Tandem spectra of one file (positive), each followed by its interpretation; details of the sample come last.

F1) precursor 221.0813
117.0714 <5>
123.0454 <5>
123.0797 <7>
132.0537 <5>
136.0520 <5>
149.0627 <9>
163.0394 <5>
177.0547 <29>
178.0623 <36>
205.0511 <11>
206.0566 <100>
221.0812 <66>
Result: The ion is C12H13O4+. Likely class: Benzopyrans. Elutes at 73 s.
Annotated peaks: 221.0812 = C12H13O4+ (precursor); 177.0547 = C10H9O3+ (loss of C2H4O); 163.0394 = C9H7O3+ (loss of C3H6O); 123.0797 = C8H11O+ (loss of C4H2O3)

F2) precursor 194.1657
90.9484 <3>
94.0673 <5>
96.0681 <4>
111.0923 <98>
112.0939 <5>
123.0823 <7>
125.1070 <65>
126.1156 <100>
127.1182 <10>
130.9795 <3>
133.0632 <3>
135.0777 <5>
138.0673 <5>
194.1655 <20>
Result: The ion is C11H20N3+. Elutes at 85 s.
Annotated peaks: 194.1655 = C11H20N3+ (precursor); 125.1070 = C7H13N2+ (loss of C4H7N); 111.0923 = C6H11N2+ (loss of C5H9N)

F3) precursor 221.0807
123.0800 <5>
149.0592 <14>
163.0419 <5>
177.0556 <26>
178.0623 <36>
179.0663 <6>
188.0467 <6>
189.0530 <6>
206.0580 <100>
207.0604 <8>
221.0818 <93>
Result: The ion is C12H13O4+. Likely class: Benzopyrans. Elutes at 106 s.
Annotated peaks: 221.0818 = C12H13O4+ (precursor); 189.0530 = C11H9O3+ (loss of CH4O); 177.0556 = C10H9O3+ (loss of C2H4O); 149.0592 = C9H9O2+ (loss of C3H4O2); 123.0800 = C8H11O+ (loss of C4H2O3)

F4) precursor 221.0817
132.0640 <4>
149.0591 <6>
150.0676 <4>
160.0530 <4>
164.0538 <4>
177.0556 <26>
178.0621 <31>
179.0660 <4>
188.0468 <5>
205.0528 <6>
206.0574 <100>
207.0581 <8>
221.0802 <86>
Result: Tentative: Eugenitin (C12H12O4, [M+H]+), c1(OC)cc2oc(C)cc(=O)c2c(O)c1C, or a close isomer. (Organoheterocyclic compounds / Benzopyrans). Elutes at 108 s.
Annotated peaks: 221.0802 = C12H13O4+ (precursor); 177.0556 = C10H9O3+ (loss of C2H4O); 149.0591 = C9H9O2+ (loss of C3H4O2)

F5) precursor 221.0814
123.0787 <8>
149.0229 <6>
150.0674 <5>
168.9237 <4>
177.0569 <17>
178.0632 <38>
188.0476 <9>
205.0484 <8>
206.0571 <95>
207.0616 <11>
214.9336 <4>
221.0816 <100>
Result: Tentative: Eugenitin (C12H12O4, [M+H]+), c1(OC)cc2oc(C)cc(=O)c2c(O)c1C, or a close isomer. Class: Benzopyrans. Elutes at 112 s.
Annotated peaks: 221.0816 = C12H13O4+ (precursor); 205.0484 = C11H9O4+ (loss of CH4)

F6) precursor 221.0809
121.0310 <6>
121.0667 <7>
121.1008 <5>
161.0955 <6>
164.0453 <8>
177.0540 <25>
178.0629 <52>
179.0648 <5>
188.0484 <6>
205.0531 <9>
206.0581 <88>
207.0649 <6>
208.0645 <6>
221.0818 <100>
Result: The ion is C12H13O4+. Likely class: Benzopyrans. Elutes at 144 s.
Annotated peaks: 221.0818 = C12H13O4+ (precursor); 207.0649 = C11H11O4+ (loss of CH2); 177.0540 = C10H9O3+ (loss of C2H4O); 121.1008 = C9H13+ (loss of C3O4)

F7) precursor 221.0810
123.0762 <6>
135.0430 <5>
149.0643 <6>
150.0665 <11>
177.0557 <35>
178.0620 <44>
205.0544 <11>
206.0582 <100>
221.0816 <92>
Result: Level 3: C12H12O4 | [M+H]+ | Eugenitin or isomer | COc1cc2oc(C)cc(=O)c2c(O)c1C. Belongs to Organoheterocyclic compounds / Benzopyrans. Elutes at 150 s.
Annotated peaks: 221.0816 = C12H13O4+ (precursor); 177.0557 = C10H9O3+ (loss of C2H4O)

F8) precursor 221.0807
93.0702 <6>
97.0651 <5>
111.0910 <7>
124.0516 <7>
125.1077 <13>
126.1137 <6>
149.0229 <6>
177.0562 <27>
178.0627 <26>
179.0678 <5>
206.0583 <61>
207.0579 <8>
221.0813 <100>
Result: Likely formula C12H12O4 ([M+H]+, ion C12H13O4+). Likely class: Benzopyrans. Elutes at 164 s.
Annotated peaks: 221.0813 = C12H13O4+ (precursor); 149.0229 = C8H5O3+ (loss of C4H8O); 97.0651 = C6H9O+; 93.0702 = C7H9+
Candidates for C12H12O4 [M+H]+, with the chance of each: Eugenitin, COc1cc2oc(C)cc(=O)c2c(O)c1C: 22%; Isoeugenitin, COc1cc(O)c2c(=O)cc(C)oc2c1C: 4%; 7-hydroxy-5-methoxy-2,3-dimethylchromone, COc1cc(O)cc2oc(C)c(C)c(=O)c12: 3%; not listed: 71%

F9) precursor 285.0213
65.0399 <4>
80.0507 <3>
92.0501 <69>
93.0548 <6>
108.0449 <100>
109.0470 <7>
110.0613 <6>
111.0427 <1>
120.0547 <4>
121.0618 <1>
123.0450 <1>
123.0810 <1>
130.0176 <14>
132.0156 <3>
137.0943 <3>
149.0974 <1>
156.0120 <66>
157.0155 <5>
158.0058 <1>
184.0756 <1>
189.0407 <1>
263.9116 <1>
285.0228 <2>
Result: Sulfachloropyridazine, C10H9ClN4O2S, [M+H]+, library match (level 2). SMILES Nc1ccc(S(=O)(=O)Nc2ccc(Cl)nn2)cc1. Belongs to Benzene and substituted derivatives. Elutes at 170 s.
Annotated peaks: 285.0228 = C10H10ClN4O2S+ (precursor); 156.0120 = C6H6NO2S+; 120.0547 = C6H6N3+; 108.0449 = C6H6NO+; 92.0501 = C6H6N+

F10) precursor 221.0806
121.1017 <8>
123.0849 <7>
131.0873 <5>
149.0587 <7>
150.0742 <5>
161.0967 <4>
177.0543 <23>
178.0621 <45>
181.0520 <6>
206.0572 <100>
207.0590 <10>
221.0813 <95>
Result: The ion is C12H13O4+. Elutes at 171 s.
Annotated peaks: 221.0813 = C12H13O4+ (precursor); 177.0543 = C10H9O3+ (loss of C2H4O); 149.0587 = C9H9O2+ (loss of C3H4O2); 121.1017 = C9H13+ (loss of C3O4)

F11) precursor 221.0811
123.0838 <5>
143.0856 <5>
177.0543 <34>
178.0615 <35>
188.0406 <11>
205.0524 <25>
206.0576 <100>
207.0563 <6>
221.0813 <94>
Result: The ion is C12H13O4+. Likely class: Benzopyrans. Elutes at 174 s.
Annotated peaks: 221.0813 = C12H13O4+ (precursor); 177.0543 = C10H9O3+ (loss of C2H4O); 143.0856 = C11H11+ (loss of CH2O4)

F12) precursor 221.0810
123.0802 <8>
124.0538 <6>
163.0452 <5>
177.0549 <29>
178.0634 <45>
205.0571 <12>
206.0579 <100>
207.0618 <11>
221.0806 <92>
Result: The ion is C12H13O4+. Likely class: Benzopyrans. Elutes at 182 s.
Annotated peaks: 221.0806 = C12H13O4+ (precursor); 177.0549 = C10H9O3+ (loss of C2H4O); 123.0802 = C8H11O+ (loss of C4H2O3)

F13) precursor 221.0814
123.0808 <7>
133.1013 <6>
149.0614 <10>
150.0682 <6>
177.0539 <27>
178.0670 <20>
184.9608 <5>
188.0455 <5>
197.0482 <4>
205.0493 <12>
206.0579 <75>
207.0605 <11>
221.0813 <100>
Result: Formula C12H12O4, ion [M+H]+. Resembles Eugenitin (COc1cc2oc(C)cc(=O)c2c(O)c1C) but not peak for peak; possibly an isomer. Class: Organoheterocyclic compounds / Benzopyrans. Elutes at 184 s.
Annotated peaks: 221.0813 = C12H13O4+ (precursor); 205.0493 = C11H9O4+ (loss of CH4); 177.0539 = C10H9O3+ (loss of C2H4O)

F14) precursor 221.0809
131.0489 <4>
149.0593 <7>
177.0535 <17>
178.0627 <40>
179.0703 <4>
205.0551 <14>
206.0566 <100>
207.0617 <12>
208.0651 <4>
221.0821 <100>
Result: The ion is C12H13O4+. Elutes at 187 s.
Annotated peaks: 221.0821 = C12H13O4+ (precursor); 179.0703 = C10H11O3+ (loss of C2H2O); 177.0535 = C10H9O3+ (loss of C2H4O); 149.0593 = C9H9O2+ (loss of C3H4O2); 131.0489 = C9H7O+ (loss of C3H6O3)

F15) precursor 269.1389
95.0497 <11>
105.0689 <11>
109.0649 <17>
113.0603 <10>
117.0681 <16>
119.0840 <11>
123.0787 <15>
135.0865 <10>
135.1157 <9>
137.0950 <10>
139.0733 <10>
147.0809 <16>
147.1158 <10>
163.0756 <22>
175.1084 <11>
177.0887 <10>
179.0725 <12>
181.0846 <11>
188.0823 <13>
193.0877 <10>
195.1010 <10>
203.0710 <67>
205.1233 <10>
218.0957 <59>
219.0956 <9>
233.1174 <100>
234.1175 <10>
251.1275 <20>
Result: Likely formula C14H20O5 ([M+H]+, ion C14H21O5+). Elutes at 260 s.
Annotated peaks: 251.1275 = C14H19O4+ (loss of H2O); 233.1174 = C14H17O3+ (loss of 2 H2O); 205.1233 = C13H17O2+ (loss of CH2O2 + H2O); 203.0710 = C12H11O3+ (loss of C2H10O2); 181.0846 = C10H13O3+ (loss of C4H8O2); 163.0756 = C10H11O2+; 147.1158 = C11H15+; 147.0809 = C10H11O+; 137.0950 = C9H13O+; 135.1157 = C10H15+; 119.0840 = C9H11+; 113.0603 = C6H9O2+; 109.0649 = C7H9O+; 105.0689 = C8H9+; 95.0497 = C6H7O+

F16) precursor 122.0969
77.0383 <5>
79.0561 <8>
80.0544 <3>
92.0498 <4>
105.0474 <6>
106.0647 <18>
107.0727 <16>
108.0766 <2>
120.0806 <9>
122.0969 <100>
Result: Likely formula C8H11N ([M+H]+, ion C8H12N+). Elutes at 423 s.
Annotated peaks: 122.0969 = C8H12N+ (precursor); 106.0647 = C7H8N+ (loss of CH4); 92.0498 = C6H6N+ (loss of C2H6); 77.0383 = C6H5+ (loss of C2H7N)
Candidates for C8H11N [M+H]+, with the chance of each: 2,4,6-Trimethylpyridine, Cc1cc(C)nc(C)c1: 38%; 2,3,6-trimethylpyridine, Cc1ccc(C)c(C)n1: 4%; not listed: 58%

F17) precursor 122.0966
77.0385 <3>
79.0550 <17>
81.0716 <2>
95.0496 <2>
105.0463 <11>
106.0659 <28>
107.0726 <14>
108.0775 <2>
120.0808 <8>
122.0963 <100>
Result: Likely formula C8H11N ([M+H]+, ion C8H12N+). Likely class: Pyridines and derivatives. Elutes at 427 s.
Annotated peaks: 122.0963 = C8H12N+ (precursor); 106.0659 = C7H8N+ (loss of CH4); 79.0550 = C6H7+ (loss of C2H5N); 77.0385 = C6H5+ (loss of C2H7N)
Candidates for C8H11N [M+H]+, with the chance of each: 2,4,6-Trimethylpyridine, Cc1cc(C)nc(C)c1: 38%; 2,3,6-trimethylpyridine, Cc1ccc(C)c(C)n1: 4%; not listed: 58%

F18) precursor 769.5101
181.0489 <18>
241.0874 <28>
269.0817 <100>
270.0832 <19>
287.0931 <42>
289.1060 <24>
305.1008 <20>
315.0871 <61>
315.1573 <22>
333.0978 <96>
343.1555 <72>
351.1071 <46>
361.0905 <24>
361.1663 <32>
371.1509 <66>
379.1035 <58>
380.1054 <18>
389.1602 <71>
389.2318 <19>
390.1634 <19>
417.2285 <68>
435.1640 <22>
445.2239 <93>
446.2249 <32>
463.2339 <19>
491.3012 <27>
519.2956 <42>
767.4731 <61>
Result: No annotation. Elutes at 428 s.

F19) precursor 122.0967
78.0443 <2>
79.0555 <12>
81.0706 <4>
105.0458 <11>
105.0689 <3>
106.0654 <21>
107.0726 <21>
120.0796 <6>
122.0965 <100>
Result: Likely formula C8H11N ([M+H]+, ion C8H12N+). Likely class: Pyridines and derivatives. Elutes at 430 s.
Annotated peaks: 122.0965 = C8H12N+ (precursor); 106.0654 = C7H8N+ (loss of CH4); 105.0689 = C8H9+ (loss of NH3); 81.0706 = C6H9+ (loss of C2H3N)
Candidates for C8H11N [M+H]+, with the chance of each: 2,4,6-Trimethylpyridine, Cc1cc(C)nc(C)c1: 38%; 2,3,6-trimethylpyridine, Cc1ccc(C)c(C)n1: 4%; not listed: 58%

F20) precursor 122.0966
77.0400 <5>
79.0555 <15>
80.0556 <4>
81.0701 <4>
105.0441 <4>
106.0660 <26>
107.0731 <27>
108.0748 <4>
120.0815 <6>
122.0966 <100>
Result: Likely formula C8H11N ([M+H]+, ion C8H12N+). Likely class: Pyridines and derivatives. Elutes at 463 s.
Annotated peaks: 122.0966 = C8H12N+ (precursor); 106.0660 = C7H8N+ (loss of CH4); 81.0701 = C6H9+ (loss of C2H3N)
Candidates for C8H11N [M+H]+, with the chance of each: 2,4,6-Trimethylpyridine, Cc1cc(C)nc(C)c1: 38%; 2,3,6-trimethylpyridine, Cc1ccc(C)c(C)n1: 4%; not listed: 58%

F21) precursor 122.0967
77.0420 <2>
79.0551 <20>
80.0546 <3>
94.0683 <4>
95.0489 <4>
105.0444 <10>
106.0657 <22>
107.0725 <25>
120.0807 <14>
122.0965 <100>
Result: The ion is C8H12N+. Elutes at 469 s.
Annotated peaks: 122.0965 = C8H12N+ (precursor); 106.0657 = C7H8N+ (loss of CH4); 79.0551 = C6H7+ (loss of C2H5N)

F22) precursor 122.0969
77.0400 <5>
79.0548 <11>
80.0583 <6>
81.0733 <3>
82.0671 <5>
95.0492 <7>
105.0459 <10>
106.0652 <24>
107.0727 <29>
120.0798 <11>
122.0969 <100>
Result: Likely formula C8H11N ([M+H]+, ion C8H12N+). Elutes at 470 s.
Annotated peaks: 122.0969 = C8H12N+ (precursor); 106.0652 = C7H8N+ (loss of CH4); 79.0548 = C6H7+ (loss of C2H5N)
Candidates for C8H11N [M+H]+, with the chance of each: 2,4,6-Trimethylpyridine, Cc1cc(C)nc(C)c1: 38%; 2,3,6-trimethylpyridine, Cc1ccc(C)c(C)n1: 4%; not listed: 58%

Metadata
Instrument: impact HD
Sample metadata: method: LC-MS/MS, Bruker impact HD; run type: blank
Title: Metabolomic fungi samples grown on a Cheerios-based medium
Keywords: Metabolomic, fungi, Microbes, Cheerios
